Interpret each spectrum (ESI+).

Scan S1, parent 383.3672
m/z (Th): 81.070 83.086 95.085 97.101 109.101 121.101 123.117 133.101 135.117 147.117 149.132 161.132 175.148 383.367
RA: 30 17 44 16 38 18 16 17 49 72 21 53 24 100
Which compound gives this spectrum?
Composition C28H47+; not identified further. Class: Steroids and steroid derivatives. (p = 1.00). Retention 310 s.
Ranked candidates: 0.26 Campesterol, CC(C)C(C)CCC(C)C1CCC2C3CC=C4CC(O)CCC4(C)C3CCC12C as [M+H-H2O]+; 0.04 6alpha-hydroxycampestanol, CC(C)C(C)CCC(C)C1CCC2C3CC(O)C4CC(O)CCC4(C)C3CCC12C as [M+H-2H2O]+; 0.70 none of these
Peak assignments: 81.070 C6H9+; 83.086 C6H11+; 95.085 C7H11+; 97.101 C7H13+; 109.101 C8H13+; 121.101 C9H13+; 123.117 C9H15+; 133.101 C10H13+; 135.117 C10H15+; 147.117 C11H15+; 149.132 C11H17+; 161.132 C12H17+; 175.148 C13H19+; 383.367 C28H47+ (precursor)

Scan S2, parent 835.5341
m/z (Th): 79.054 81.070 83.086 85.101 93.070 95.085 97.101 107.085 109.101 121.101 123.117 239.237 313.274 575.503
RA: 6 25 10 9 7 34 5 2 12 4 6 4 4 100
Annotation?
Likely formula C43H79O13P ([M+H]+, ion C43H80O13P+). (p = 0.99). Retention 313 s.
Peak assignments: 79.054 C6H7+; 81.070 C6H9+; 83.086 C6H11+; 85.101 C6H13+; 93.070 C7H9+; 95.085 C7H11+; 97.101 C7H13+; 109.101 C8H13+; 121.101 C9H13+; 123.117 C9H15+; 313.274 C19H37O3+; 575.503 C37H67O4+

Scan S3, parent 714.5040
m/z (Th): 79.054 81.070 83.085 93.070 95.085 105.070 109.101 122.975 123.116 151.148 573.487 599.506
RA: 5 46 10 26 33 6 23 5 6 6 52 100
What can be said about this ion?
[M+H]+ of PE 34:3, C39H72NO8P (rule-based lipid annotation). Only the total of carbons and double bonds is known. Retention 314 s.
Peak assignments: 79.054 C6H7+; 81.070 C6H9+; 83.085 C6H11+; 93.070 C7H9+; 95.085 C7H11+; 105.070 C8H9+; 109.101 C8H13+; 123.116 C9H15+; 151.148 C11H19+; 573.487 C37H65O4+ (loss of C2H8NO4P)

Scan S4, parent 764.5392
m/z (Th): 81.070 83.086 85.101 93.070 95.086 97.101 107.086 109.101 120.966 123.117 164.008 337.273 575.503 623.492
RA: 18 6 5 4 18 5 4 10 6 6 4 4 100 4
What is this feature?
Lipid: PG 34:2 (C40H75O10P, [M+NH4]+). Only the total of carbons and double bonds is known. Retention 317 s.
Peak assignments: 81.070 C6H9+; 83.086 C6H11+; 85.101 C6H13+; 93.070 C7H9+; 95.086 C7H11+; 97.101 C7H13+; 109.101 C8H13+; 123.117 C9H15+; 337.273 C21H37O3+; 575.503 C37H67O4+ (loss of C3H12NO6P)

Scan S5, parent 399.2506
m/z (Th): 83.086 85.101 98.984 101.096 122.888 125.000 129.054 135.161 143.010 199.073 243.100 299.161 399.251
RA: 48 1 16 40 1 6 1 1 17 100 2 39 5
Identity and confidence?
[M+H]+ of Tri(butoxyethyl)phosphate (C18H39O7P); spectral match. CCCCOCCOP(=O)(OCCOCCCC)OCCOCCCC. Retention 318 s.
Peak assignments: 83.086 C6H11+; 98.984 H4O4P+; 101.096 C6H13O+; 125.000 C2H6O4P+; 143.010 C2H8O5P+; 199.073 C6H16O5P+; 243.100 C8H20O6P+ (loss of C10H20O); 299.161 C12H28O6P+ (loss of C6H12O); 399.251 C18H40O7P+ (precursor)

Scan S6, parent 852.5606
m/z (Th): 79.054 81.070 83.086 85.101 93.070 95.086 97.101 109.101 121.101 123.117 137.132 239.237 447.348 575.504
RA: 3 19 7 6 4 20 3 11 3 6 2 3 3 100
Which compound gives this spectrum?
[M+NH4]+ of PI 34:2, C43H79O13P (rule-based lipid annotation). Retention 319 s.
Peak assignments: 81.070 C6H9+; 83.086 C6H11+; 85.101 C6H13+; 93.070 C7H9+; 95.086 C7H11+; 109.101 C8H13+; 123.117 C9H15+; 575.504 C37H67O4+

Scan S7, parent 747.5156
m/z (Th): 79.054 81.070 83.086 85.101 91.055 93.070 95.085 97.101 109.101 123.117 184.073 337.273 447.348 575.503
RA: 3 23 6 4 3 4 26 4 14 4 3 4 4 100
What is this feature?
Likely formula C40H75O10P ([M+H]+, ion C40H76O10P+). Class: Glycerophospholipids. (p = 0.97). Retention 320 s.
Peak assignments: 81.070 C6H9+; 83.086 C6H11+; 93.070 C7H9+; 95.085 C7H11+; 109.101 C8H13+; 123.117 C9H15+; 575.503 C37H67O4+ (loss of C3H9O6P)

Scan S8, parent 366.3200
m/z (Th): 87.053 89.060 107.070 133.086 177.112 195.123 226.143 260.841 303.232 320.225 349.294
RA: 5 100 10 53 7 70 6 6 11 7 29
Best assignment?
Likely formula C19H40O5 ([M+NH4]+, ion C19H44NO5+). Class: Organooxygen compounds. (p = 0.97). Retention 323 s.
Ranked candidates for C19H40O5 [M+NH4]+: 0.49 2-[2-[2-(2-undecoxyethoxy)ethoxy]ethoxy]ethanol, CCCCCCCCCCCOCCOCCOCCOCCO; 0.51 none of these
Peak assignments: 107.070 C4H11O3+; 195.123 C8H19O5+ (loss of C11H25N); 349.294 C19H41O5+ (loss of NH3)

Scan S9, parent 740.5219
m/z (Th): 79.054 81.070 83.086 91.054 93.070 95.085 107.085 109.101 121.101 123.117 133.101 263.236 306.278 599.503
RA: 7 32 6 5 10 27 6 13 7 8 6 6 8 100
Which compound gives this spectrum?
[M+H]+ of PE 36:4, C41H74NO8P (rule-based lipid annotation). Sum composition; the individual chains are not resolved. Retention 326 s.
Peak assignments: 79.054 C6H7+; 81.070 C6H9+; 83.086 C6H11+; 91.054 C7H7+; 93.070 C7H9+; 95.085 C7H11+; 107.085 C8H11+; 109.101 C8H13+; 121.101 C9H13+; 123.117 C9H15+; 133.101 C10H13+; 263.236 C18H31O+; 306.278 C20H36NO+; 599.503 C39H67O4+ (loss of C2H8NO4P)

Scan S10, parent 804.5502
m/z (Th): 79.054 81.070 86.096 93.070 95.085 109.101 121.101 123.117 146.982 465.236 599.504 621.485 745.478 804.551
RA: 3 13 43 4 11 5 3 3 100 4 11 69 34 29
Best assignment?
Composition C44H80NNaO8P+; not identified further. (p = 1.00). Retention 327 s.
Peak assignments: 81.070 C6H9+; 86.096 C5H12N+; 93.070 C7H9+; 95.085 C7H11+; 109.101 C8H13+; 146.982 C2H5NaO4P+; 465.236 C23H39NaO6P+; 745.478 C41H71NaO8P+ (loss of C3H9N); 804.551 C44H80NNaO8P+ (precursor)

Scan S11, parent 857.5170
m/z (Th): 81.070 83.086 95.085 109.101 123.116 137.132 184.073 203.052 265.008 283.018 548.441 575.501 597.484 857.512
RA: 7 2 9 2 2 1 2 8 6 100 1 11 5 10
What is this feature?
Likely formula C43H79O13P ([M+Na]+, ion C43H79NaO13P+). (p = 0.95). Retention 329 s.
Peak assignments: 81.070 C6H9+; 95.085 C7H11+; 203.052 C6H12NaO6+; 265.008 C6H11NaO8P+; 283.018 C6H13NaO9P+; 857.512 C43H79NaO13P+ (precursor)

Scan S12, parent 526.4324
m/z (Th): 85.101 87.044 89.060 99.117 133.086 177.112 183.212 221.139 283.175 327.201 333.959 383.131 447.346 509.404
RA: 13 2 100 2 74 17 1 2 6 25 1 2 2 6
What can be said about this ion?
Likely formula C27H56O8 ([M+NH4]+, ion C27H60NO8+). Class: Organooxygen compounds. (p = 0.98). Retention 332 s.
Ranked candidates for C27H56O8 [M+NH4]+: 0.19 CCCCCCCCCCCCCOCCOCCOCCOCCOCCOCCOCCO; 0.10 CCCCCCCCCCCC(C)OCCOCCOCCOCCOCCOCCOCCO (in silico); 0.71 none of these
Peak assignments: 85.101 C6H13+; 283.175 C12H27O7+; 327.201 C14H31O8+ (loss of C13H29N); 509.404 C27H57O8+ (loss of NH3)

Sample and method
Acquired on: Q-Exactive
Sample metadata: run type: blank
Data set: Corn Time Laps II
MassIVE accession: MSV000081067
